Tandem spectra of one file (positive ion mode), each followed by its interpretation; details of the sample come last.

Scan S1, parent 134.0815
134.0809 (140) <precursor> | 116.0705 (52) <C5H10NO2+ (loss of H2O)> | 89.0397 (51) | 83.0379 (43) | 80.0345 (222) <CH6NO3+ (loss of C4H6)> | 73.0284 (42) <C3H5O2+ (loss of C2H7NO)> | 72.0808 (73) <C4H10N+ (loss of CH2O3)> | 71.0292 (95) | 62.0602 (54) <C2H8NO+ (loss of C3H4O2)> | 58.0653 (1000) <C3H8N+ (loss of C2H4O3)>
The ion is C5H12NO3+. (p = 0.99). RT 0.8 min.

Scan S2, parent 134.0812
134.0809 (134) <precursor> | 117.0779 (48) | 116.0710 (49) <C5H10NO2+ (loss of H2O)> | 89.0400 (98) | 81.0338 (46) <C5H5O+ (loss of 2 H2O + NH3)> | 80.0344 (257) <CH6NO3+ (loss of C4H6)> | 72.0808 (88) <C4H10N+ (loss of CH2O3)> | 71.0292 (76) | 62.0600 (48) <C2H8NO+ (loss of C3H4O2)> | 58.0653 (1000) <C3H8N+ (loss of C2H4O3)>
The ion is C5H12NO3+. (p = 0.99). RT 0.8 min.

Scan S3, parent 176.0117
152.9977 (40) | 148.0190 (75) | 130.0079 (58) <C3H4N3OS+ (loss of CH2O2)> | 125.0027 (457) | 116.9762 (435) <C2HN2O2S+ (loss of C2H5NO)> | 106.9919 (824) | 97.0077 (1000) | 78.9970 (296) | 72.9866 (38) | 63.0022 (52)
Formula C4H5N3O3S ([M+H]+), rings plus double bonds: 4. No structure assigned. RT 2.6 min.

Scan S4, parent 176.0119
152.9977 (39) | 148.0188 (72) <C3H6N3O2S+ (loss of CO)> | 130.0078 (51) <C3H4N3OS+ (loss of CH2O2)> | 125.0026 (440) | 116.9761 (439) <C2HN2O2S+ (loss of C2H5NO)> | 106.9919 (850) | 97.0077 (1000) | 88.9813 (39) | 78.9969 (292) | 63.0021 (56)
Formula only (level 4): C4H5N3O3S, [M+H]+. RT 3.8 min.

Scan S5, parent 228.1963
184.9691 (460) | 181.9509 (331) | 157.0611 (220) | 109.1011 (353) <C8H13+ (loss of C5H13NO2)> | 95.0856 (1000) <C7H11+ (loss of C6H15NO2)> | 84.9597 (225) | 83.0859 (286) <C6H11+ (loss of C7H15NO2)> | 81.0699 (502) <C6H9+ (loss of C7H17NO2)> | 67.0543 (395) <C5H7+ (loss of C8H19NO2)> | 55.0544 (377) <C4H7+ (loss of C9H19NO2)>
The ion is C13H26NO2+. (p = 0.99). RT 7.4 min.

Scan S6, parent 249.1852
184.9691 (119) | 162.0995 (161) | 161.0961 (1000) <C11H13O+ (loss of C5H12O)> | 160.1247 (51) | 150.0674 (190) | 133.0647 (136) <C9H9O+ (loss of C7H16O)> | 118.0775 (74) | 117.0697 (42) <C9H9+ (loss of C7H16O2)> | 57.0700 (47) <C4H9+ (loss of C12H16O2)> | 45.0339 (40)
C16H25O2+; most likely C16H24O2 as [M+H]+. No structure assigned. (p = 0.94). RT 8.6 min.

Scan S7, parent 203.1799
203.1798 (356) <precursor> | 161.1325 (354) <C12H17+ (loss of C3H6)> | 147.1166 (1000) <C11H15+ (loss of C4H8)> | 133.1015 (442) <C10H13+ (loss of C5H10)> | 119.0856 (479) <C9H11+ (loss of C6H12)> | 105.0700 (820) <C8H9+ (loss of C7H14)> | 95.0856 (499) <C7H11+ (loss of C8H12)> | 91.0543 (320) <C7H7+ (loss of C8H16)> | 81.0698 (599) <C6H9+ (loss of C9H14)> | 69.0700 (321) <C5H9+ (loss of C10H14)>
The ion is C15H23+. (p = 1.00). RT 8.6 min.

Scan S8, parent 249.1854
184.9691 (206) | 162.0991 (109) | 161.0961 (1000) <C11H13O+ (loss of C5H12O)> | 160.1244 (181) | 150.0676 (548) | 145.1015 (83) <C11H13+ (loss of C5H12O2)> | 133.0651 (95) <C9H9O+ (loss of C7H16O)> | 118.0776 (174) | 117.0698 (89) <C9H9+ (loss of C7H16O2)> | 57.0699 (116) <C4H9+ (loss of C12H16O2)>
C16H25O2+; most likely C16H24O2 as [M+H]+. No structure assigned. (p = 0.94). RT 8.6 min.

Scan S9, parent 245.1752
180.0179 (153) | 162.0078 (116) | 148.0181 (99) | 143.9971 (92) | 133.0498 (321) <C5H9O4+ (loss of C8H16)> | 115.0389 (486) <C5H7O3+ (loss of C8H18O)> | 87.0440 (1000) <C4H7O2+ (loss of C9H18O2)> | 84.9597 (138) | 57.0702 (543) <C4H9+ (loss of C9H16O4)> | 45.0340 (91) <C2H5O+>
C13H25O4+; most likely C13H24O4 as [M+H]+. No structure assigned. (p = 0.96). RT 8.8 min.

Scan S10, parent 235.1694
235.1695 (643) <precursor> | 195.1016 (199) | 182.1067 (109) | 179.1068 (498) <C11H15O2+ (loss of C4H8)> | 177.0910 (310) <C11H13O2+ (loss of C4H10)> | 173.1014 (69) | 164.0781 (92) | 163.0755 (1000) <C10H11O2+ (loss of C5H12)> | 121.0642 (64) <C8H9O+ (loss of C7H14O)> | 57.0700 (605) <C4H9+ (loss of C11H14O2)>
C15H23O2+; most likely C15H22O2 as [M+H]+. No structure assigned. (p = 0.95). RT 8.8 min.
Chance of each structure for C15H22O2 [M+H]+: 3,5-Ditert-butyl-4-hydroxybenzaldehyde, CC(C)(C)c1cc(C=O)cc(C(C)(C)C)c1O 0.14; 3,5-Di-tert-butylsalicylaldehyde, CC(C)(C)c1cc(C=O)c(O)c(C(C)(C)C)c1 0.11; 3,5-Di-tert-butylbenzoic acid, CC(C)(C)c1cc(C(=O)O)cc(C(C)(C)C)c1 0.08; not listed 0.67

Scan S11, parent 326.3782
326.3779 (1000) <precursor> | 304.1860 (12) | 187.2248 (15) | 186.2217 (113) <C12H28N+ (loss of C10H20)> | 184.2059 (11) <C12H26N+ (loss of C10H22)> | 98.9843 (71) | 85.1014 (6) <C6H13+> | 71.0856 (6) <C5H11+> | 57.0699 (20) <C4H9+>
[M]+ of C22H48N: Didecyl-dimethylammonium, CCCCCCCCCC[N+](C)(C)CCCCCCCCCC, or an isomer much like it. (p = 0.96). RT 8.9 min.
Chance of each structure for C22H48N [M]+: Didecyl-dimethylammonium, CCCCCCCCCC[N+](C)(C)CCCCCCCCCC 0.96; not listed 0.04

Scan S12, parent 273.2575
149.1325 (407) <C11H17+ (loss of C9H16)> | 135.1168 (343) <C10H15+ (loss of C10H18)> | 123.1167 (363) <C9H15+ (loss of C11H18)> | 121.1011 (446) <C9H13+ (loss of C11H20)> | 109.1011 (562) <C8H13+ (loss of C12H20)> | 107.0856 (499) <C8H11+ (loss of C12H22)> | 95.0856 (1000) <C7H11+ (loss of C13H22)> | 93.0699 (376) <C7H9+ (loss of C13H24)> | 81.0699 (939) <C6H9+ (loss of C14H24)> | 69.0699 (497) <C5H9+>
The ion is C20H33+. (p = 1.00). RT 9.6 min.

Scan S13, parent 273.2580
149.1329 (477) <C11H17+ (loss of C9H16)> | 135.1168 (408) <C10H15+ (loss of C10H18)> | 123.1170 (432) <C9H15+ (loss of C11H18)> | 121.1013 (478) <C9H13+ (loss of C11H20)> | 109.1012 (554) <C8H13+ (loss of C12H20)> | 107.0856 (468) <C8H11+ (loss of C12H22)> | 95.0857 (962) <C7H11+ (loss of C13H22)> | 93.0700 (410) <C7H9+ (loss of C13H24)> | 81.0698 (1000) <C6H9+ (loss of C14H24)> | 69.0699 (578) <C5H9+>
The ion is C20H33+. (p = 1.00). RT 9.7 min.

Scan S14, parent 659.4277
213.1273 (139) <C15H17O+> | 199.1482 (115) <C15H19+> | 173.1324 (93) <C13H17+> | 161.0960 (90) <C11H13O+> | 157.1010 (90) <C12H13+> | 149.0960 (97) <C10H13O+> | 147.0804 (139) <C10H11O+> | 135.0804 (96) <C9H11O+> | 119.0856 (93) <C9H11+> | 109.1012 (1000) <C8H13+>
Putatively Fucoxanthin (C42H58O6, [M+H]+): CC(=O)OC1CC(C)(C)C(=C=CC(C)=CC=CC(C)=CC=CC=C(C)C=CC=C(C)C(=O)CC23OC2(C)CC(O)CC3(C)C)C(C)(O)C1. RT 9.9 min.

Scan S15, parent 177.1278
177.1273 (630) <precursor> | 161.0958 (454) <C11H13O+ (loss of CH4)> | 149.1322 (206) <C11H17+ (loss of CO)> | 137.0958 (940) <C9H13O+ (loss of C3H4)> | 135.0801 (216) <C9H11O+ (loss of C3H6)> | 134.1079 (251) | 133.1010 (432) <C10H13+ (loss of C2H4O)> | 119.0853 (1000) <C9H11+ (loss of C3H6O)> | 105.0699 (315) <C8H9+ (loss of C4H8O)> | 91.0543 (343) <C7H7+ (loss of C5H10O)>
The ion is C12H17O+. (p = 0.98). RT 10.0 min.

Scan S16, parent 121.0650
121.0646 (430) <precursor> | 105.0453 (85) | 97.0284 (101) | 95.0487 (187) <C6H7O+ (loss of C2H2)> | 93.0697 (345) <C7H9+ (loss of CO)> | 91.0542 (1000) <C7H7+ (loss of CH2O)> | 88.0230 (73) | 77.0383 (209) <C6H5+ (loss of C2H4O)> | 60.0444 (99) | 53.0389 (556) <C4H5+ (loss of C4H4O)>
The ion is C8H9O+. Class: Benzene and substituted derivatives. (p = 1.00). RT 10.1 min.

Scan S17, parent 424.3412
149.1327 (535) <C11H17+> | 135.1166 (316) <C10H15+> | 123.1167 (404) <C9H15+> | 121.1011 (531) <C9H13+> | 117.0543 (300) <C5H9O3+> | 109.1014 (451) <C8H13+> | 107.0856 (397) <C8H11+> | 95.0853 (556) <C7H11+> | 93.0697 (239) <C7H9+> | 81.0699 (1000) <C6H9+>
C25H46NO4+; most likely C25H42O4 as [M+NH4]+. No structure assigned. (p = 0.94). RT 10.1 min.

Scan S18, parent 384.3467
338.3413 (1000) <C22H44NO+ (loss of CH2O2)> | 321.3147 (473) <C22H41O+ (loss of CH5NO2)> | 303.3047 (471) <C22H39+ (loss of CH7NO3)> | 114.0911 (383) <C6H12NO+> | 97.1013 (912) <C7H13+> | 95.0855 (555) <C7H11+> | 83.0855 (904) <C6H11+> | 81.0698 (520) <C6H9+> | 69.0700 (651) <C5H9+> | 57.0700 (571) <C4H9+>
C23H46NO3+; most likely C23H45NO3 as [M+H]+. No structure assigned. (p = 0.98). RT 10.2 min.

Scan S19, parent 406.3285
406.3286 (268) <precursor> | 362.3290 (35) | 361.3268 (274) | 360.3233 (1000) <C22H43NNaO+ (loss of CH2O2)> | 333.2484 (26) | 279.1078 (24) | 263.1119 (20) | 89.0593 (31) | 81.0700 (26) | 71.0857 (20)
The ion is C23H45NNaO3+. This ion alone may not settle the call. (p = 0.91). RT 10.2 min.

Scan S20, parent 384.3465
338.3421 (1000) <C22H44NO+ (loss of CH2O2)> | 321.3152 (546) <C22H41O+ (loss of CH5NO2)> | 303.3047 (454) <C22H39+ (loss of CH7NO3)> | 97.1014 (929) <C7H13+> | 95.0855 (617) <C7H11+> | 83.0855 (921) <C6H11+> | 81.0697 (525) <C6H9+> | 69.0700 (715) <C5H9+> | 57.0702 (683) <C4H9+> | 55.0546 (400) <C4H7+>
C23H46NO3+; most likely C23H45NO3 as [M+H]+. No structure assigned. (p = 0.97). RT 10.2 min.

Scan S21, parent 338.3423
114.0916 (393) <C6H12NO+> | 100.0759 (375) <C5H10NO+> | 97.1014 (859) <C7H13+> | 95.0858 (540) <C7H11+> | 83.0855 (979) <C6H11+> | 81.0699 (461) <C6H9+> | 71.0855 (505) <C5H11+> | 69.0699 (1000) <C5H9+> | 57.0702 (900) <C4H9+> | 55.0545 (559) <C4H7+>
C22H44NO+; most likely C22H43NO as [M+H]+. No structure assigned. (p = 0.71). RT 10.6 min.

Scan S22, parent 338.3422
100.0759 (348) <C5H10NO+> | 97.1013 (737) <C7H13+> | 95.0856 (516) <C7H11+> | 85.1014 (306) <C6H13+> | 83.0856 (911) <C6H11+> | 81.0701 (537) <C6H9+> | 71.0855 (496) <C5H11+> | 69.0700 (1000) <C5H9+> | 57.0702 (898) <C4H9+> | 55.0545 (635) <C4H7+>
C22H44NO+; most likely C22H43NO as [M+H]+. No structure assigned. (p = 0.72). RT 10.7 min.

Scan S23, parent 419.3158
417.2546 (25) | 378.3345 (25) | 167.0343 (84) | 153.0552 (60) | 150.0271 (95) | 149.0234 (1000) <C8H5O3+> | 85.1012 (260) <C6H13+> | 72.0891 (30) | 71.0856 (496) <C5H11+> | 57.0701 (395) <C4H9+>
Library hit: Diisononyl phthalate; C26H42O4; [M+H]+; CC(C)CCCCCCOC(=O)c1ccccc1C(=O)OCCCCCCC(C)C. A positional isomer or stereoisomer could give the same spectrum. RT 11.1 min.

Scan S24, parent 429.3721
219.1383 (173) <C14H19O2+> | 205.1223 (195) <C13H17O2+> | 165.0910 (1000) <C10H13O2+> | 163.1122 (183) <C11H15O+> | 109.1009 (132) <C8H13+> | 101.0599 (155) <C5H9O2+> | 95.0857 (210) <C7H11+> | 81.0703 (152) <C6H9+> | 71.0858 (220) <C5H11+> | 57.0704 (245) <C4H9+>
The ion is C29H49O2+. Class: Prenol lipids. (p = 0.99). RT 11.3 min.
Chance of each structure: Cc1c(C)c2c(c(C)c1O)C=CC(C)(CCCC(C)CCCC(C)CCCC(C)C)O2 as [M+H]+ 0.12; Tocopherylquinone, CC1=C(C)C(=O)C(CCC(C)(O)CCCC(C)CCCC(C)CCCC(C)C)=C(C)C1=O as [M+H-H2O]+ 0.09; Cc1c(C)c2c(c(C)c1O)CCC(C)(CCCC(C)CCCC(C)CCCC(C)(C)O)O2 as [M+H-H2O]+ 0.04; 13-hydroxy-alpha-tocopherol, Cc1c(C)c2c(c(C)c1O)CCC(C)(CCCC(C)CCCC(C)CCCC(C)CO)O2 as [M+H-H2O]+ 0.03; not listed 0.72

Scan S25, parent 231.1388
189.0937 (100) | 176.0782 (163) | 175.0754 (422) <C11H11O2+ (loss of C4H8)> | 157.0655 (171) <C11H9O+ (loss of C4H10O)> | 145.1015 (316) <C11H13+ (loss of C4H6O2)> | 131.0855 (1000) <C10H11+ (loss of C5H8O2)> | 117.0701 (90) <C9H9+ (loss of C6H10O2)> | 91.0543 (136) <C7H7+ (loss of C8H12O2)> | 69.0693 (78) <C5H9+ (loss of C10H10O2)> | 57.0705 (115) <C4H9+ (loss of C11H10O2)>
The ion is C15H19O2+. (p = 1.00). RT 11.5 min.

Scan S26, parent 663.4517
663.4545 (98) <precursor> | 609.3984 (38) | 608.3948 (191) | 607.3915 (559) <C38H56O4P+ (loss of C4H8)> | 553.3359 (63) | 552.3320 (347) | 551.3288 (1000) <C34H48O4P+ (loss of C8H16)> | 496.2695 (218) | 495.2661 (779) <C30H40O4P+ (loss of C12H24)> | 439.2023 (90) <C26H32O4P+>
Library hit: Tris(2,4-di-tert-butylphenyl)phosphate; C42H63O4P; [M+H]+; CC(C)(C)c1ccc(OP(=O)(Oc2ccc(C(C)(C)C)cc2C(C)(C)C)Oc2ccc(C(C)(C)C)cc2C(C)(C)C)c(C(C)(C)C)c1. RT 11.9 min.

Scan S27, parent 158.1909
158.1904 (1000) <precursor> | 123.1172 (104) | 102.1280 (467) <C6H16N+ (loss of C4H8)> | 99.0443 (420) | 85.0651 (180) | 81.0700 (38) | 59.0687 (31) | 58.0653 (854) <C3H8N+ (loss of C7H16)> | 57.0702 (289) <C4H9+ (loss of C6H15N)> | 55.0180 (118)
The ion is C10H24N+. Class: Organonitrogen compounds. (p = 1.00). RT 12.2 min.
Chance of each structure: dibutyl(dimethyl)azanium, CCCC[N+](C)(C)CCCC as [M]+ 0.30; N-butyl-N-ethylbutan-1-amine, CCCCN(CC)CCCC as [M+H]+ 0.05; not listed 0.65

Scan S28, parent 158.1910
158.1902 (1000) <precursor> | 123.1173 (91) | 102.1279 (443) <C6H16N+ (loss of C4H8)> | 99.0442 (445) | 85.0647 (160) | 81.0703 (42) | 59.0690 (44) | 58.0653 (852) <C3H8N+ (loss of C7H16)> | 55.0180 (101) | 46.0656 (96) <C2H8N+ (loss of C8H16)>
The ion is C10H24N+. Class: Organonitrogen compounds. (p = 1.00). RT 12.3 min.
Chance of each structure: dibutyl(dimethyl)azanium, CCCC[N+](C)(C)CCCC as [M]+ 0.30; N-butyl-N-ethylbutan-1-amine, CCCCN(CC)CCCC as [M+H]+ 0.05; not listed 0.65

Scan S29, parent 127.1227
127.1235 (188) <precursor> | 99.0917 (45) <C5H11N2+ (loss of C2H4)> | 82.0654 (99) <C5H8N+ (loss of C2H7N)> | 72.0811 (1000) <C4H10N+ (loss of C3H5N)> | 60.0445 (240) | 59.0608 (53) <C2H7N2+ (loss of C5H8)> | 58.0652 (146) <C3H8N+ (loss of C4H7N)> | 57.0699 (301) <C4H9+ (loss of C3H6N2)> | 55.0543 (554) <C4H7+ (loss of C3H8N2)> | 46.0648 (91) <C2H8N+ (loss of C5H7N)>
C7H15N2+; most likely C7H14N2 as [M+H]+. No structure assigned. (p = 0.95). RT 13.0 min.
Chance of each structure for C7H14N2 [M+H]+: N'-butyl-N-ethylmethanediimine, CCCCN=C=NCC 0.06; CCN=C=NCC(C)C (in silico) 0.06; N-butan-2-ylidene-N'-ethylmethanimidamide, CCN=CN=C(C)CC 0.03; N'-tert-butyl-N-ethylmethanediimine, CCN=C=NC(C)(C)C 0.03; not listed 0.82

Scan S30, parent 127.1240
127.1233 (327) <precursor> | 99.0926 (101) <C5H11N2+ (loss of C2H4)> | 86.0972 (57) <C5H12N+ (loss of C2H3N)> | 82.0654 (112) <C5H8N+ (loss of C2H7N)> | 72.0810 (1000) <C4H10N+ (loss of C3H5N)> | 69.0702 (285) <C5H9+ (loss of C2H6N2)> | 60.0445 (333) | 57.0698 (310) <C4H9+ (loss of C3H6N2)> | 55.0546 (737) <C4H7+ (loss of C3H8N2)> | 46.0651 (73) <C2H8N+ (loss of C5H7N)>
C7H15N2+; most likely C7H14N2 as [M+H]+. No structure assigned. (p = 0.91). RT 13.1 min.

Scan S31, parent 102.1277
102.1278 (1000) <precursor> | 100.1123 (166) | 83.0872 (55) | 74.0964 (389) <C4H12N+ (loss of C2H4)> | 72.0812 (107) <C4H10N+ (loss of C2H6)> | 59.0605 (424) | 57.0703 (515) <C4H9+ (loss of C2H7N)> | 55.0542 (202) <C4H7+ (loss of C2H9N)> | 46.0655 (260) <C2H8N+ (loss of C4H8)>
C6H16N+; most likely C6H15N as [M+H]+. No structure assigned. Class: Organonitrogen compounds. (p = 0.99). RT 13.3 min.
Chance of each structure for C6H15N [M+H]+: N,N-dimethylbutylamine, CCCCN(C)C 0.07; hexylamine, CCCCCCN 0.05; not listed 0.88

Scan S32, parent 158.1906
158.1902 (1000) <precursor> | 123.1163 (75) | 102.1279 (460) <C6H16N+ (loss of C4H8)> | 100.1118 (49) <C6H14N+ (loss of C4H10)> | 99.0443 (303) | 85.0647 (125) | 81.0700 (45) | 58.0653 (648) <C3H8N+ (loss of C7H16)> | 55.0180 (77) | 46.0656 (72) <C2H8N+ (loss of C8H16)>
The ion is C10H24N+. Class: Organonitrogen compounds. (p = 1.00). RT 13.5 min.
Chance of each structure: dibutyl(dimethyl)azanium, CCCC[N+](C)(C)CCCC as [M]+ 0.30; N-butyl-N-ethylbutan-1-amine, CCCCN(CC)CCCC as [M+H]+ 0.05; not listed 0.65

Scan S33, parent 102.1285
102.1281 (1000) <precursor> | 100.1123 (226) | 83.0855 (47) | 74.0964 (376) <C4H12N+ (loss of C2H4)> | 72.0810 (167) <C4H10N+ (loss of C2H6)> | 60.0810 (40) <C3H10N+ (loss of C3H6)> | 59.0605 (413) | 57.0697 (535) <C4H9+ (loss of C2H7N)> | 55.0545 (148) <C4H7+ (loss of C2H9N)> | 46.0655 (313) <C2H8N+ (loss of C4H8)>
C6H16N+; most likely C6H15N as [M+H]+. No structure assigned. (p = 0.91). RT 13.7 min.
Chance of each structure for C6H15N [M+H]+: N,N-dimethylbutylamine, CCCCN(C)C 0.39; Triethylamine, CCN(CC)CC 0.24; not listed 0.37

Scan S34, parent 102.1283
102.1279 (1000) <precursor> | 100.1123 (84) | 100.0763 (55) | 74.0965 (286) <C4H12N+ (loss of C2H4)> | 72.0806 (84) <C4H10N+ (loss of C2H6)> | 59.0606 (341) | 58.0652 (481) <C3H8N+ (loss of C3H8)> | 57.0702 (350) <C4H9+ (loss of C2H7N)> | 55.0542 (123) <C4H7+ (loss of C2H9N)> | 46.0660 (233) <C2H8N+ (loss of C4H8)>
C6H16N+; most likely C6H15N as [M+H]+. No structure assigned. Class: Organonitrogen compounds. (p = 0.90). RT 13.8 min.
Chance of each structure for C6H15N [M+H]+: N,N-dimethylbutylamine, CCCCN(C)C 0.39; Triethylamine, CCN(CC)CC 0.24; not listed 0.37

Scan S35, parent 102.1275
102.1276 (1000) <precursor> | 100.1124 (193) | 83.0847 (40) | 74.0963 (258) <C4H12N+ (loss of C2H4)> | 72.0811 (99) <C4H10N+ (loss of C2H6)> | 60.0446 (83) | 57.0703 (450) <C4H9+ (loss of C2H7N)> | 55.0545 (155) <C4H7+ (loss of C2H9N)> | 53.0399 (14) | 46.0655 (190) <C2H8N+ (loss of C4H8)>
The ion is C6H16N+. Class: Organonitrogen compounds. May be an in-source fragment. (p = 0.92). RT 14.0 min.

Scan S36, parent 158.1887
158.1904 (1000) <precursor> | 123.1168 (90) | 102.1280 (506) <C6H16N+ (loss of C4H8)> | 100.1119 (52) <C6H14N+ (loss of C4H10)> | 99.0443 (359) | 85.0648 (151) | 58.0653 (757) <C3H8N+ (loss of C7H16)> | 57.0700 (343) <C4H9+ (loss of C6H15N)> | 55.0180 (85) | 46.0656 (91) <C2H8N+ (loss of C8H16)>
The ion is C10H24N+. (p = 1.00). RT 14.0 min.
Chance of each structure: dibutyl(dimethyl)azanium, CCCC[N+](C)(C)CCCC as [M]+ 0.30; N-butyl-N-ethylbutan-1-amine, CCCCN(CC)CCCC as [M+H]+ 0.05; not listed 0.65

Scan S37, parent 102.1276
102.1278 (1000) <precursor> | 100.1123 (194) | 83.0856 (83) | 74.0960 (257) <C4H12N+ (loss of C2H4)> | 72.0811 (71) <C4H10N+ (loss of C2H6)> | 59.0604 (293) | 57.0699 (463) <C4H9+ (loss of C2H7N)> | 55.0544 (132) <C4H7+ (loss of C2H9N)> | 46.0655 (260) <C2H8N+ (loss of C4H8)>
C6H16N+; most likely C6H15N as [M+H]+. No structure assigned. (p = 0.99). RT 14.2 min.

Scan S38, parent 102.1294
102.1279 (1000) <precursor> | 100.1117 (142) | 83.0858 (59) | 74.0965 (361) <C4H12N+ (loss of C2H4)> | 72.0810 (157) <C4H10N+ (loss of C2H6)> | 60.0447 (58) | 59.0606 (306) | 57.0700 (433) <C4H9+ (loss of C2H7N)> | 55.0544 (132) <C4H7+ (loss of C2H9N)> | 46.0653 (225) <C2H8N+ (loss of C4H8)>
C6H16N+; most likely C6H15N as [M+H]+. No structure assigned. Class: Organonitrogen compounds. (p = 0.90). RT 14.4 min.
Chance of each structure for C6H15N [M+H]+: Triethylamine, CCN(CC)CC 0.29; N,N-dimethylbutylamine, CCCCN(C)C 0.19; not listed 0.52

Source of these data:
Sample origin: Taonia atomaria
Acquired on: LCMS-qTOF
Preparation in this study: Algal surface extracted for 5 s in methanol; analysed by LC-qTOF mass spectrometry.
Sample metadata: extract: methanol, 5 s surface dip; material: algal surface extract
Project: Taonia atomaria EMPREINTES project
